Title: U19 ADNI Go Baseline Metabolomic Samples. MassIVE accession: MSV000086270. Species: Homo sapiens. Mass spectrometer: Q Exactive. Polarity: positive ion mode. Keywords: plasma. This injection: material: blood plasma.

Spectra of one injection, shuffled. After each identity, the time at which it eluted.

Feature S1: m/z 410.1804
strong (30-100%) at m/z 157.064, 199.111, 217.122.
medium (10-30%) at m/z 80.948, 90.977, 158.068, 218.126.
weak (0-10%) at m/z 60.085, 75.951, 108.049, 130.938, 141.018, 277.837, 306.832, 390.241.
Ion C20H28NO8+, likely [M+NH4]+ of C20H24O8; structure open. Estimated probability 0.97. Retention 2.93 min.
Annotated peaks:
- 141.018 C6H5O4+
- 157.064 C11H9O+
- 199.111 C14H15O+
- 217.122 C14H17O2+

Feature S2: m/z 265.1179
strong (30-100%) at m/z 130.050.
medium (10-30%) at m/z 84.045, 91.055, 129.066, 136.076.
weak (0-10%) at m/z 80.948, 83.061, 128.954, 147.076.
Phenylacetylglutamine, C13H16N2O4, [M+H]+, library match (level 2). SMILES NC(=O)CCC(NC(=O)Cc1ccccc1)C(=O)O. Retention 1.87 min.
Annotated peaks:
- 83.061 C4H7N2+
- 84.045 C4H6NO+
- 91.055 C7H7+ benzyl/tropylium
- 129.066 C5H9N2O2+
- 130.050 C5H8NO3+ from *C(CCC(N)=O)C(=O)O
- 136.076 C8H10NO+ from *NC(=O)Cc1ccccc1
- 147.076 C5H11N2O3+ from *NC(CCC(N)=O)C(=O)O

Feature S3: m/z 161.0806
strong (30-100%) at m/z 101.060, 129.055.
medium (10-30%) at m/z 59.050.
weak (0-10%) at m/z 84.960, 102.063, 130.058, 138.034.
Ion C7H13O4+, likely [M+H]+ of C7H12O4; structure open. Estimated probability 1.00. Retention 2.69 min.
Chance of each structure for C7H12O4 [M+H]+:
- Dimethyl glutarate, COC(=O)CCCC(=O)OC, p=0.37
- Methyl hexanedioate, COC(=O)CCCCC(=O)O, p=0.04
- dimethyl 2-methylbutanedioate, COC(=O)CC(C)C(=O)OC, p=0.03
- not listed, p=0.56
Annotated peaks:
- 59.050 C3H7O+
- 101.060 C5H9O2+ loss of C2H4O2
- 129.055 C6H9O3+ loss of CH4O

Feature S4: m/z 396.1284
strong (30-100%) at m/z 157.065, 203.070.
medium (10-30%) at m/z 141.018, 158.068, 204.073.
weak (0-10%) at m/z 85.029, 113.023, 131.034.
Ion formula C18H22NO9+; adduct and structure open. Estimated probability 0.99. Retention 2.50 min.
Annotated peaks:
- 113.023 C5H5O3+
- 141.018 C6H5O4+
- 157.065 C11H9O+
- 203.070 C12H11O3+

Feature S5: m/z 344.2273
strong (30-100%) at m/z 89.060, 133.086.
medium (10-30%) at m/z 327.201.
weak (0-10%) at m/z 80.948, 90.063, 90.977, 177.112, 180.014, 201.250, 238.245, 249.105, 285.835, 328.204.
heptaethylene glycol, OCCOCCOCCOCCOCCOCCOCCO; C14H30O8, [M+NH4]+. No standard was run. Likely class: Organooxygen compounds. Estimated probability 0.94. Retention 2.17 min.
Chance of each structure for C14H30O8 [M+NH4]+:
- heptaethylene glycol, OCCOCCOCCOCCOCCOCCOCCO, p=0.94
- not listed, p=0.06
Annotated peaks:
- 89.060 C4H9O2+ from *CCOCCO
- 133.086 C6H13O3+ from *CCOCCOCCO
- 177.112 C8H17O4+ from *CCOCCOCCOCCO
- 327.201 C14H31O8+ loss of NH3

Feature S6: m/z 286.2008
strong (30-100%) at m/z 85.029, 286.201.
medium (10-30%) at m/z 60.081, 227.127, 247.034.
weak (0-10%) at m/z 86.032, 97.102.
CAR 8:1, C15H27NO4, [M+H]+; acylcarnitine by its class-specific fragments. Retention 3.13 min.
Annotated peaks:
- 60.081 C3H10N+
- 85.029 C4H5O2+
- 97.102 C7H13+
- 227.127 C12H19O4+ loss of C3H9N
- 286.201 C15H28NO4+ precursor

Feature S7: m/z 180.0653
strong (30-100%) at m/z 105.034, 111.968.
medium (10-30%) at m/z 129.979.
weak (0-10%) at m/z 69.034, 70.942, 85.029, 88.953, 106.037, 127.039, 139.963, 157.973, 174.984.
Ion formula C9H10NO3+; adduct and structure open. Estimated probability 1.00. Retention 1.70 min.
Annotated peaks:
- 85.029 C4H5O2+ loss of C5H5NO
- 105.034 C7H5O+ loss of C2H5NO2

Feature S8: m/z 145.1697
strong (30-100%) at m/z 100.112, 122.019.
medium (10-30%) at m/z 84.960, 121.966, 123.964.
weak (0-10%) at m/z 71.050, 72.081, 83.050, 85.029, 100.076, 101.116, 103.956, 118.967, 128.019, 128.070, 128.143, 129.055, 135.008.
Ion C8H21N2+, likely [M+H]+ of C8H20N2; structure open. Estimated probability 0.92. Retention 2.25 min.
Annotated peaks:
- 72.081 C4H10N+ loss of C4H11N
- 100.112 C6H14N+ loss of C2H7N
- 128.143 C8H18N+ loss of NH3

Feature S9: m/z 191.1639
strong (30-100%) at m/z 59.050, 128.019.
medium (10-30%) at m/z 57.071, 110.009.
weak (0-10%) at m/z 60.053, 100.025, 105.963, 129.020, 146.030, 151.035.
Ion C10H23O3+, likely [M+H]+ of C10H22O3; structure open. Estimated probability 0.92. Retention 3.61 min.
Chance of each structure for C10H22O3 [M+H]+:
- 1-(1-butoxypropan-2-yloxy)propan-2-ol, CCCCOCC(C)OCC(C)O, p=0.27
- 2-(2-butoxypropoxy)propan-1-ol, CCCCOC(C)COC(C)CO, p=0.05
- 3-(3-butoxypropoxy)propan-1-ol, CCCCOCCCOCCCO (in silico), p=0.03
- 1-(2-butoxypropoxy)propan-2-ol, CCCCOC(C)COCC(C)O, p=0.03
- not listed, p=0.62
Annotated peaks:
- 57.071 C4H9+
- 59.050 C3H7O+

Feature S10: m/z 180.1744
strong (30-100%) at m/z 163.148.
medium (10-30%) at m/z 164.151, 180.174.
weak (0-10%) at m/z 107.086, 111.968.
Ion formula C12H22N+; adduct and structure open. Estimated probability 1.00. Retention 3.05 min.
Annotated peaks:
- 107.086 C8H11+ loss of C4H11N
- 163.148 C12H19+ loss of NH3
- 180.174 C12H22N+ precursor

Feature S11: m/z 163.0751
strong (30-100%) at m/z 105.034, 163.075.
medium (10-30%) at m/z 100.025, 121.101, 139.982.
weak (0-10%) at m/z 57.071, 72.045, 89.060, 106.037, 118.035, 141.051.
Ion formula C10H11O2+; adduct and structure open. Estimated probability 0.94. Retention 3.79 min.
Annotated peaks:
- 105.034 C7H5O+ loss of C3H6O
- 163.075 C10H11O2+ precursor

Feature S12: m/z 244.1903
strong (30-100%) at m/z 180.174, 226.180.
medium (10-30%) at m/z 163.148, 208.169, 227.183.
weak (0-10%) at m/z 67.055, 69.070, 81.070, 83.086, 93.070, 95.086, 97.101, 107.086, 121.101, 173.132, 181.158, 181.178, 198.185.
Ion C13H26NO3+, likely [M+H]+ of C13H25NO3; structure open. Estimated probability 0.98. Retention 3.79 min.
Chance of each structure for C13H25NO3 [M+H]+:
- 13-amino-13-oxotridecanoic acid, NC(=O)CCCCCCCCCCCC(=O)O (in silico), p=0.21
- not listed, p=0.79
Annotated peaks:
- 69.070 C5H9+
- 81.070 C6H9+
- 83.086 C6H11+
- 95.086 C7H11+
- 97.101 C7H13+
- 107.086 C8H11+
- 121.101 C9H13+
- 163.148 C12H19+ loss of CH7NO3
- 173.132 C13H17+ loss of H9NO3
- 180.174 C12H22N+ loss of CH2O2 + H2O
- 181.158 C12H21O+ loss of CH5NO2
- 198.185 C12H24NO+ loss of CH2O2
- 208.169 C13H22NO+ loss of 2 H2O
- 226.180 C13H24NO2+ loss of H2O

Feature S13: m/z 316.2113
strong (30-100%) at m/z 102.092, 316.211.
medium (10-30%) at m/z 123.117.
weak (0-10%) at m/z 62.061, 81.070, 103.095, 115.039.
Ion C16H30NO5+, likely [M+H]+ of C16H29NO5; structure open. Estimated probability 0.90. Retention 2.07 min.
Chance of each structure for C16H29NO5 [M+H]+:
- COC(=O)CCC(=O)OCCN1C(C)(C)CC(O)CC1(C)C, p=0.11
- CC1(C)CC(OC(=O)CCCC(=O)O)CC(C)(C)N1CCO (in silico), p=0.03
- COC(=O)CCC(=O)OC1CC(C)(C)N(CCO)C(C)(C)C1 (in silico), p=0.03
- not listed, p=0.83
Annotated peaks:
- 62.061 C2H8NO+
- 81.070 C6H9+
- 102.092 C5H12NO+
- 115.039 C5H7O3+
- 123.117 C9H15+
- 316.211 C16H30NO5+ precursor

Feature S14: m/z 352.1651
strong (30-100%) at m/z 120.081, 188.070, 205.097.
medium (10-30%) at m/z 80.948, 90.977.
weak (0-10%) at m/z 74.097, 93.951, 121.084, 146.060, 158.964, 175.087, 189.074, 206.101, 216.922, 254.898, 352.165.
H-phe-trp-oh, NC(Cc1ccccc1)C(=O)NC(Cc1c[nH]c2ccccc12)C(=O)O or a close isomer (C20H21N3O3, [M+H]+). Estimated probability 0.99. Retention 2.87 min.
Chance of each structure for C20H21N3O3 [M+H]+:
- H-phe-trp-oh, NC(Cc1ccccc1)C(=O)NC(Cc1c[nH]c2ccccc12)C(=O)O, p=0.99
- not listed, p=0.01
Annotated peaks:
- 120.081 C8H10N+
- 146.060 C9H8NO+
- 175.087 C10H11N2O+
- 188.070 C11H10NO2+
- 205.097 C11H13N2O2+
- 352.165 C20H22N3O3+ precursor

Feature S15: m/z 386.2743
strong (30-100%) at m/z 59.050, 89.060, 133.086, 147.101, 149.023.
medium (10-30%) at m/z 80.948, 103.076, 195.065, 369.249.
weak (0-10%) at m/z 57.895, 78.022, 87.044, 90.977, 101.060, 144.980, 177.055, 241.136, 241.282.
Ion C17H40NO8+, likely [M+NH4]+ of C17H36O8; structure open. Estimated probability 0.95. Retention 2.79 min.
Annotated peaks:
- 59.050 C3H7O+
- 87.044 C4H7O2+
- 89.060 C4H9O2+
- 101.060 C5H9O2+
- 103.076 C5H11O2+
- 133.086 C6H13O3+
- 147.101 C7H15O3+
- 369.249 C17H37O8+ loss of NH3

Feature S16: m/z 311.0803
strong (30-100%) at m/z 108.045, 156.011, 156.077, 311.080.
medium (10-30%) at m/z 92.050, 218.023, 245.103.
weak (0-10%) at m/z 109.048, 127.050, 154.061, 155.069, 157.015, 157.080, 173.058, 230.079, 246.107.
[M+H]+, C12H14N4O4S, COc1cc(NS(=O)(=O)c2ccc(N)cc2)nc(OC)n1, Sulfadimethoxine [level 2] Could also be Sulfadoxine (COc1ncnc(NS(=O)(=O)c2ccc(N)cc2)c1OC). Retention 3.34 min.
Annotated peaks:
- 92.050 C6H6N+
- 108.045 C6H6NO+
- 127.050 C5H7N2O2+
- 154.061 C6H8N3O2+
- 156.011 C6H6NO2S+
- 156.077 C6H10N3O2+
- 218.023 C6H8N3O4S+ loss of C6H7N
- 245.103 C12H13N4O2+ loss of H2O2S
- 311.080 C12H15N4O4S+ precursor

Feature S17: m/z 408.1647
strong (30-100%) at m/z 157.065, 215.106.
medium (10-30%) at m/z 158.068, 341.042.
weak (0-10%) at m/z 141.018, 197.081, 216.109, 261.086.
Ion C20H26NO8+, likely [M+NH4]+ of C20H22O8; structure open. Estimated probability 0.99. Retention 3.05 min.
Chance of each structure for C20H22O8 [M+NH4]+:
- CC(=O)CCc1ccc2cc(OC3OC(C(=O)O)C(O)C(O)C3O)ccc2c1 (in silico), p=0.17
- not listed, p=0.83
Annotated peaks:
- 141.018 C6H5O4+
- 157.065 C11H9O+
- 197.081 C10H13O4+
- 215.106 C14H15O2+

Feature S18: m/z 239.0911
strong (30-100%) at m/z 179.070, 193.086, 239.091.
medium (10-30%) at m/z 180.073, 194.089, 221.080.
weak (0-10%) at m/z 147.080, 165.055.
Ion C12H15O5+, likely [M+H]+ of C12H14O5; structure open. Estimated probability 0.78. Retention 2.82 min.
Chance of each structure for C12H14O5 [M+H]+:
- 3-carboxy-4-methyl-5-propylene-2-furanpropanoic acid, CC=Cc1oc(CCC(=O)O)c(C(=O)O)c1C, p=0.40
- 3,4-dimethyl-5-carboxyethyl-2-furanacrylic acid, Cc1c(C=CC(=O)O)oc(CCC(=O)O)c1C, p=0.05
- not listed, p=0.55
Annotated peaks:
- 147.080 C10H11O+ loss of C2H4O4
- 165.055 C9H9O3+ loss of C3H6O2
- 179.070 C10H11O3+ loss of C2H4O2
- 193.086 C11H13O3+ loss of CH2O2
- 221.080 C12H13O4+ loss of H2O
- 239.091 C12H15O5+ precursor

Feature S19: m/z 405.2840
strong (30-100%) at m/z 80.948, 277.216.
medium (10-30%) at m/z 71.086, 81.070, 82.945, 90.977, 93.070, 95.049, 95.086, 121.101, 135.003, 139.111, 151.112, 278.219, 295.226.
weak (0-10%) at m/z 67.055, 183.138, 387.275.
Ion C21H41O7+, likely [M+H]+ of C21H40O7; structure open. Estimated probability 0.94. Retention 3.82 min.
Annotated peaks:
- 67.055 C5H7+
- 71.086 C5H11+
- 81.070 C6H9+
- 93.070 C7H9+
- 95.049 C6H7O+
- 95.086 C7H11+
- 121.101 C9H13+
- 139.111 C9H15O+
- 151.112 C10H15O+
- 183.138 C11H19O2+
- 277.216 C18H29O2+
- 295.226 C18H31O3+
- 387.275 C21H39O6+ loss of H2O

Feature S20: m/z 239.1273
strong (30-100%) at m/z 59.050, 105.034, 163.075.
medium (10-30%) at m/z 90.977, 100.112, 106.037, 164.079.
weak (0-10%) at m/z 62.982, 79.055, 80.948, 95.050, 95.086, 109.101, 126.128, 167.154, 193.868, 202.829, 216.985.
Ion C13H19O4+, likely [M+H]+ of C13H18O4; structure open. Estimated probability 0.98. Retention 3.84 min.
Chance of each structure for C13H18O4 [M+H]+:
- 1-(1-hydroxypropan-2-yloxy)propan-2-yl benzoate, CC(CO)OCC(C)OC(=O)c1ccccc1, p=0.05
- 3-(3-hydroxypropoxy)propyl benzoate, O=C(OCCCOCCCO)c1ccccc1, p=0.04
- 1-(2-hydroxypropoxy)propan-2-yl benzoate, CC(O)COCC(C)OC(=O)c1ccccc1, p=0.03
- not listed, p=0.88
Annotated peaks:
- 59.050 C3H7O+
- 79.055 C6H7+
- 95.050 C6H7O+
- 95.086 C7H11+
- 105.034 C7H5O+
- 109.101 C8H13+
- 163.075 C10H11O2+ loss of C3H8O2

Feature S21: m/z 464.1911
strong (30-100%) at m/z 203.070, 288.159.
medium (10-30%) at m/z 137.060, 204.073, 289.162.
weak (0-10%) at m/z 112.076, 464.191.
Ion C23H30NO9+, likely [M+H]+ of C23H29NO9; structure open. Estimated probability 0.98. Retention 3.32 min.
Chance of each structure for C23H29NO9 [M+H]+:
- COc1cc(C=CC=CC(=O)N2CCCCC2)ccc1OC1OC(C(=O)O)C(O)C(O)C1O (in silico), p=0.21
- COc1ccc(C=CC=CC(=O)N2CCCCC2)cc1OC1OC(C(=O)O)C(O)C(O)C1O (in silico), p=0.03
- not listed, p=0.76
Annotated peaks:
- 112.076 C6H10NO+
- 137.060 C8H9O2+
- 203.070 C12H11O3+
- 288.159 C17H22NO3+
- 464.191 C23H30NO9+ precursor

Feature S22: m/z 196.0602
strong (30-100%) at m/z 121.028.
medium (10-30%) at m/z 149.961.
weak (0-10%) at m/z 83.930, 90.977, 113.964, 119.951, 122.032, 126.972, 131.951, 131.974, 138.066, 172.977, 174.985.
Ion formula C9H10NO4+; adduct and structure open. Estimated probability 1.00. Retention 2.49 min.
Annotated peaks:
- 121.028 C7H5O2+ loss of C2H5NO2
